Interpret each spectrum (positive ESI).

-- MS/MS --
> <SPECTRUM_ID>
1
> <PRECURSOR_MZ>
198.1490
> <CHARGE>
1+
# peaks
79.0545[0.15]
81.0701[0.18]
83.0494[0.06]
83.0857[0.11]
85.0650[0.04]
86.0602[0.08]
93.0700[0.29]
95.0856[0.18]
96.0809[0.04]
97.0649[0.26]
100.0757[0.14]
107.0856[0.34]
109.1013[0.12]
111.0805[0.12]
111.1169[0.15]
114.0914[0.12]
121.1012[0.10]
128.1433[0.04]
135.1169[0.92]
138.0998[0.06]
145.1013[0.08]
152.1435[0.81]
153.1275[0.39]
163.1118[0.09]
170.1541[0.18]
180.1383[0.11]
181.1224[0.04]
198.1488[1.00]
The ion is C11H20NO2+. Retention time: 350 s.
Fragment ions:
79.0545 C6H7+
81.0701 C6H9+
83.0494 C5H7O+
83.0857 C6H11+
85.0650 C5H9O+
86.0602 C4H8NO+
93.0700 C7H9+
95.0856 C7H11+
96.0809 C6H10N+
97.0649 C6H9O+
100.0757 C5H10NO+ (loss of C6H10O)
107.0856 C8H11+ (loss of C3H9NO2)
109.1013 C8H13+ (loss of C3H7NO2)
111.0805 C7H11O+ (loss of C4H9NO)
111.1169 C8H15+ (loss of C3H5NO2)
114.0914 C6H12NO+ (loss of C5H8O)
128.1433 C8H18N+ (loss of C3H2O2)
135.1169 C10H15+ (loss of CH5NO2)
145.1013 C11H13+ (loss of 2 H2O + NH3)
152.1435 C10H18N+ (loss of CH2O2)
153.1275 C10H17O+ (loss of CH3NO)
163.1118 C11H15O+ (loss of H2O + NH3)
170.1541 C10H20NO+ (loss of CO)
180.1383 C11H18NO+ (loss of H2O)
181.1224 C11H17O2+ (loss of NH3)
198.1488 C11H20NO2+ (precursor)

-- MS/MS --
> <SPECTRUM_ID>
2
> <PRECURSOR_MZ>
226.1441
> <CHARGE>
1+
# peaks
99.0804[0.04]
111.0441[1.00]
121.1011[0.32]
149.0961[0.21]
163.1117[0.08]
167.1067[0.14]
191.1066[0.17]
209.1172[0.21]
The ion is C12H20NO3+. Retention time: 360 s.
Fragment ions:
99.0804 C6H11O+
111.0441 C6H7O2+
149.0961 C10H13O+ (loss of C2H7NO2)
163.1117 C11H15O+ (loss of CH5NO2)
167.1067 C10H15O2+ (loss of C2H5NO)
191.1066 C12H15O2+ (loss of H2O + NH3)
209.1172 C12H17O3+ (loss of NH3)

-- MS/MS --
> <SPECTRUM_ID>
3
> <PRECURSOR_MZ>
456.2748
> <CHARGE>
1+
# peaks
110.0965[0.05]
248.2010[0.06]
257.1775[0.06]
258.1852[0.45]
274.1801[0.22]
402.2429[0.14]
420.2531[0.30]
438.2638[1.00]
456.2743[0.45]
The ion is C27H38NO5+. Retention time: 365 s.
Fragment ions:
110.0965 C7H12N+
248.2010 C16H26NO+
258.1852 C17H24NO+
274.1801 C17H24NO2+
402.2429 C27H32NO2+ (loss of 3 H2O)
420.2531 C27H34NO3+ (loss of 2 H2O)
438.2638 C27H36NO4+ (loss of H2O)
456.2743 C27H38NO5+ (precursor)

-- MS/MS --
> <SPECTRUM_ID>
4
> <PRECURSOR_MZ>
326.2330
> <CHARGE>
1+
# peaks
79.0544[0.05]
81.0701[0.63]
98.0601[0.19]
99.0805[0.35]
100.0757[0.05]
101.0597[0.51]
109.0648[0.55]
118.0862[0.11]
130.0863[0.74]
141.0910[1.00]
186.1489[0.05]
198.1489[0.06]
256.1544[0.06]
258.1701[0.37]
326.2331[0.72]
The ion is C18H32NO4+. Retention time: 368 s.
Fragment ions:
79.0544 C6H7+
81.0701 C6H9+
98.0601 C5H8NO+
99.0805 C6H11O+
100.0757 C5H10NO+
101.0597 C5H9O2+
109.0648 C7H9O+
118.0862 C5H12NO2+
130.0863 C6H12NO2+
141.0910 C8H13O2+
186.1489 C10H20NO2+
198.1489 C11H20NO2+
256.1544 C13H22NO4+ (loss of C5H10)
258.1701 C13H24NO4+ (loss of C5H8)
326.2331 C18H32NO4+ (precursor)

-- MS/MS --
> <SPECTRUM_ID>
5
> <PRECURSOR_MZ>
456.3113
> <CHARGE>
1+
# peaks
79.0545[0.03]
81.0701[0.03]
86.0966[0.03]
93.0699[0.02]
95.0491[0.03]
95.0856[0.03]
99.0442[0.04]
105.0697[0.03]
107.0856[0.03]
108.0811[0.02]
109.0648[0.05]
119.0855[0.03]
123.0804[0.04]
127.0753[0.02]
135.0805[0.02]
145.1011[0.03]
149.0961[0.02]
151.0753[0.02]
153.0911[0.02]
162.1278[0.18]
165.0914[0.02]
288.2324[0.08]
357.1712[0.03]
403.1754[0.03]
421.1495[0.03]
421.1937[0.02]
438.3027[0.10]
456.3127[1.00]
The ion is C28H42NO4+. Retention time: 360 s.
Fragment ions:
79.0545 C6H7+
81.0701 C6H9+
86.0966 C5H12N+
93.0699 C7H9+
95.0491 C6H7O+
95.0856 C7H11+
99.0442 C5H7O2+
105.0697 C8H9+
107.0856 C8H11+
108.0811 C7H10N+
109.0648 C7H9O+
119.0855 C9H11+
127.0753 C7H11O2+
145.1011 C11H13+
149.0961 C10H13O+
151.0753 C9H11O2+
153.0911 C9H13O2+
162.1278 C11H16N+
165.0914 C10H13O2+
288.2324 C19H30NO+
456.3127 C28H42NO4+ (precursor)

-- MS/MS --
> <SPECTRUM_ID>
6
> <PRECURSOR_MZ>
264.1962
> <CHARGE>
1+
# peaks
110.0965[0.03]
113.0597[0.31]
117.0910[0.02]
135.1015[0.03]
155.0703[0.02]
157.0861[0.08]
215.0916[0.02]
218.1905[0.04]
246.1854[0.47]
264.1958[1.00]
Ion C16H26NO2+, likely [M+H]+ of C16H25NO2; structure open. Retention time: 352 s.
Fragment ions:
110.0965 C7H12N+
113.0597 C6H9O2+
117.0910 C6H13O2+
218.1905 C15H24N+ (loss of CH2O2)
246.1854 C16H24NO+ (loss of H2O)
264.1958 C16H26NO2+ (precursor)

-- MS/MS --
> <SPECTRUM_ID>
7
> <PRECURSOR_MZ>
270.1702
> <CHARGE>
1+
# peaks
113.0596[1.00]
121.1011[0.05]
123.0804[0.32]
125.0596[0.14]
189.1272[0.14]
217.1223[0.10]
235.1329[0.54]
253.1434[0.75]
The ion is C14H24NO4+. Retention time: 368 s.
Fragment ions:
113.0596 C6H9O2+
125.0596 C7H9O2+
189.1272 C13H17O+ (loss of CH7NO3)
217.1223 C14H17O2+ (loss of 2 H2O + NH3)
235.1329 C14H19O3+ (loss of H2O + NH3)
253.1434 C14H21O4+ (loss of NH3)

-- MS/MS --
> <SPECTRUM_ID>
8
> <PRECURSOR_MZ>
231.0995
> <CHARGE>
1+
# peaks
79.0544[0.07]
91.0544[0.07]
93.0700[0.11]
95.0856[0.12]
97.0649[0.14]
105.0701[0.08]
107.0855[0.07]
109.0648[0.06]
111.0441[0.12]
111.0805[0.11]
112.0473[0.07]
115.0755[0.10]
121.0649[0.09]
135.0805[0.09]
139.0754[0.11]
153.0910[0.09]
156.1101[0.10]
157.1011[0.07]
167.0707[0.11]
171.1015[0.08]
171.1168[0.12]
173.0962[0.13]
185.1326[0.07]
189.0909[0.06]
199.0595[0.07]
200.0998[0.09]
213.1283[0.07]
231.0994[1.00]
The ion is C12H16NaO3+. Another ion of the same compound would help confirm this. Retention time: 361 s.
Fragment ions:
79.0544 C6H7+
91.0544 C7H7+
93.0700 C7H9+
95.0856 C7H11+
97.0649 C6H9O+
105.0701 C8H9+
107.0855 C8H11+
109.0648 C7H9O+
111.0441 C6H7O2+
111.0805 C7H11O+
115.0755 C6H11O2+
121.0649 C8H9O+
139.0754 C8H11O2+ (loss of C4H5NaO)
153.0910 C9H13O2+ (loss of C3H3NaO)
157.1011 C12H13+ (loss of H3NaO3)
167.0707 C9H11O3+ (loss of C3H5Na)
171.1015 C9H15O3+ (loss of C3HNa)
173.0962 C12H13O+ (loss of H3NaO2)
189.0909 C12H13O2+ (loss of H3NaO)
231.0994 C12H16NaO3+ (precursor)

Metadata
Source given for the study: environmental samples
Acquired on: Q Exactive
Preparation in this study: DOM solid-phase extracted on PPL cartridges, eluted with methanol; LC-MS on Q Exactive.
This injection: setting: water depth 2 m; material: seawater dissolved organic matter (PPL extract); extract: PPL solid-phase extraction, methanol
Dataset: DOM - Patagonia Fjord
